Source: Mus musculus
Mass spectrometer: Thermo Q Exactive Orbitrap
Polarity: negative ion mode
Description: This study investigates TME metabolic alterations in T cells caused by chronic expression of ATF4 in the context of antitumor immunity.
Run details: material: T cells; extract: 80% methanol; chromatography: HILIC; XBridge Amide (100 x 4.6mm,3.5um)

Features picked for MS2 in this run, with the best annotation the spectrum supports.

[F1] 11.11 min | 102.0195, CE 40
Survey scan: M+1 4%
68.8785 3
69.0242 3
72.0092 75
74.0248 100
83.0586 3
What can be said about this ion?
Ion formula C3H4NO3-; adduct and structure open. May be an in-source fragment.
Peaks:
- 72.0092 C2H2NO2- (CH2O lost)
- 74.0248 C2H4NO2- (CO lost)

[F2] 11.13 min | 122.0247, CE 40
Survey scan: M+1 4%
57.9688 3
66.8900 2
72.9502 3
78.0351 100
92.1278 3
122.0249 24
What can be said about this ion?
C6H4NO2-; most likely C6H5NO2 as [M-H]-. No structure assigned.
Chance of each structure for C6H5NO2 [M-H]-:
- 41% nicotinic acid, O=C(O)c1cccnc1
- 13% Isonicotinic acid, O=C(O)c1ccncc1
- 3% 5-cyanopenta-2,4-dienoic acid, N#CC=CC=CC(=O)O
- 43% other
Peaks:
- 78.0351 C5H4N- (CO2 lost)
- 122.0249 precursor

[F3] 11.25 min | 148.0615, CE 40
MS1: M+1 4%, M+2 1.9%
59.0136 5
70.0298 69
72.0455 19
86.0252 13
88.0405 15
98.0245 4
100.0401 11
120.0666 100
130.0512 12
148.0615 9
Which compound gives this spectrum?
Ion formula C5H10NO4-; adduct and structure open.
Peaks:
- 59.0136 C2H3O2- (C3H7NO2 lost)
- 70.0298 C3H4NO- (C2H6O3 lost)
- 72.0455 C3H6NO- (C2H4O3 lost)
- 86.0252 C3H4NO2- (C2H6O2 lost)
- 88.0405 C3H6NO2- (C2H4O2 lost)
- 98.0245 C4H4NO2- (CH6O2 lost)
- 100.0401 C4H6NO2- (CH4O2 lost)
- 120.0666 C4H10NO3- (CO lost)
- 130.0512 C5H8NO3- (H2O lost)
- 148.0615 precursor

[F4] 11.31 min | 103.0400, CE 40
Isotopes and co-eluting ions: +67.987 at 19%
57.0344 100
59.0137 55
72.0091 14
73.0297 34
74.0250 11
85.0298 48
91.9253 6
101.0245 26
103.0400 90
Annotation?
Ion formula C4H7O3-; adduct and structure open.
Peaks:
- 57.0344 C3H5O- (CH2O2 lost)
- 59.0137 C2H3O2- (C2H4O lost)
- 73.0297 C3H5O2- (CH2O lost)
- 85.0298 C4H5O2- (H2O lost)
- 103.0400 precursor

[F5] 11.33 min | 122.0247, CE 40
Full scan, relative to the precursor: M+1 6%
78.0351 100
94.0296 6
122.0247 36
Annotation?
C6H4NO2-; most likely C6H5NO2 as [M-H]-. No structure assigned. Likely class: Pyridines and derivatives.
Chance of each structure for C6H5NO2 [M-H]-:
- 18% nicotinic acid, O=C(O)c1cccnc1
- 10% Isonicotinic acid, O=C(O)c1ccncc1
- 72% other
Peaks:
- 78.0351 C5H4N- (CO2 lost)
- 94.0296 C5H4NO- (CO lost)
- 122.0247 precursor

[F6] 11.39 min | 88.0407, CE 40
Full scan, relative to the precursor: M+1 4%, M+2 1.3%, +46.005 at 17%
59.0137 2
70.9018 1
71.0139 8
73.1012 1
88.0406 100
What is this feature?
C3H6NO2-; most likely C3H7NO2 as [M-H]-. No structure assigned.
Chance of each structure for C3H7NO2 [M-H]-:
- 11% beta-Alanine, NCCC(=O)O
- 89% other
Peaks:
- 59.0137 C2H3O2- (CH3N lost)
- 71.0139 C3H3O2- (NH3 lost)
- 88.0406 precursor

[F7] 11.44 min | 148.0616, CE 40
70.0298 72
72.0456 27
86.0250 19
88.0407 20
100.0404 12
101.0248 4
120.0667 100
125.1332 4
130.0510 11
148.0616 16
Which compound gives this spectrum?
Ion formula C5H10NO4-; adduct and structure open.
Peaks:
- 70.0298 C3H4NO- (C2H6O3 lost)
- 72.0456 C3H6NO- (C2H4O3 lost)
- 86.0250 C3H4NO2- (C2H6O2 lost)
- 88.0407 C3H6NO2- (C2H4O2 lost)
- 100.0404 C4H6NO2- (CH4O2 lost)
- 101.0248 C4H5O3- (CH5NO lost)
- 120.0667 C4H10NO3- (CO lost)
- 130.0510 C5H8NO3- (H2O lost)
- 148.0616 precursor

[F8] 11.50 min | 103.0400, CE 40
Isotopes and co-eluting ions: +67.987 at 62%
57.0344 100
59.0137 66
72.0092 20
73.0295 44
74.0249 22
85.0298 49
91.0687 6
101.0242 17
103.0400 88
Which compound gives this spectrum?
Ion formula C4H7O3-; adduct and structure open.
Peaks:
- 57.0344 C3H5O- (CH2O2 lost)
- 59.0137 C2H3O2- (C2H4O lost)
- 73.0295 C3H5O2- (CH2O lost)
- 85.0298 C4H5O2- (H2O lost)
- 103.0400 precursor

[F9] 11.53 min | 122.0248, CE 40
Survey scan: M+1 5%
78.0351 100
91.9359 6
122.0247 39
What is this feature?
C6H4NO2-; most likely C6H5NO2 as [M-H]-. No structure assigned.
Chance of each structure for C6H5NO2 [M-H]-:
- 8% nicotinic acid, O=C(O)c1cccnc1
- 4% Isonicotinic acid, O=C(O)c1ccncc1
- 88% other
Peaks:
- 78.0351 C5H4N- (CO2 lost)
- 122.0247 precursor

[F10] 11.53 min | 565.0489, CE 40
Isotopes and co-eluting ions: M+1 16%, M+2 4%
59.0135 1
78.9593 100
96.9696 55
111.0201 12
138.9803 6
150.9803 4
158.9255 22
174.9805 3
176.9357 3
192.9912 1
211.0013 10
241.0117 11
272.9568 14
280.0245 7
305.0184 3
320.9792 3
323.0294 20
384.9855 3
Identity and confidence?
Level 2: Uridine diphosphate glucose | C15H24N2O17P2 | [M-H]- | O1C(CO)C(O)C(O)C(O)C1OP(=O)(O)OP(=O)(O)OCC1OC(n2ccc(O)nc2=O)C(O)C1O Isomers are not excluded.
Peaks:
- 78.9593 O3P-
- 96.9696 H2O4P-
- 111.0201 C4H3N2O2-
- 138.9803 C2H4O5P-
- 150.9803 C3H4O5P-
- 174.9805 C5H4O5P-
- 192.9912 C5H6O6P-
- 211.0013 C5H8O7P-
- 241.0117 C6H10O8P-
- 272.9568 C5H7O9P2-
- 305.0184 C9H10N2O8P-
- 320.9792 C6H11O11P2-

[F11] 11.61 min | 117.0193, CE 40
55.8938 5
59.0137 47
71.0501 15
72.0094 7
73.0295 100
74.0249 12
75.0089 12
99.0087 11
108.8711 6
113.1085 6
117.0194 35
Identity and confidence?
Ion formula C4H5O4-; adduct and structure open.
Peaks:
- 59.0137 C2H3O2- (C2H2O2 lost)
- 73.0295 C3H5O2- (CO2 lost)
- 75.0089 C2H3O3- (C2H2O lost)
- 99.0087 C4H3O3- (H2O lost)
- 117.0194 precursor

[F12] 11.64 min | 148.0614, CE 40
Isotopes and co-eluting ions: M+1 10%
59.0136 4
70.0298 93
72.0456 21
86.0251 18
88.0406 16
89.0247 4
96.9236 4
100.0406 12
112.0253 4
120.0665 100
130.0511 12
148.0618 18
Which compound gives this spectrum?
Ion formula C5H10NO4-; adduct and structure open.
Peaks:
- 59.0136 C2H3O2- (C3H7NO2 lost)
- 70.0298 C3H4NO- (C2H6O3 lost)
- 72.0456 C3H6NO- (C2H4O3 lost)
- 86.0251 C3H4NO2- (C2H6O2 lost)
- 88.0406 C3H6NO2- (C2H4O2 lost)
- 89.0247 C3H5O3- (C2H5NO lost)
- 100.0406 C4H6NO2- (CH4O2 lost)
- 120.0665 C4H10NO3- (CO lost)
- 130.0511 C5H8NO3- (H2O lost)
- 148.0618 precursor
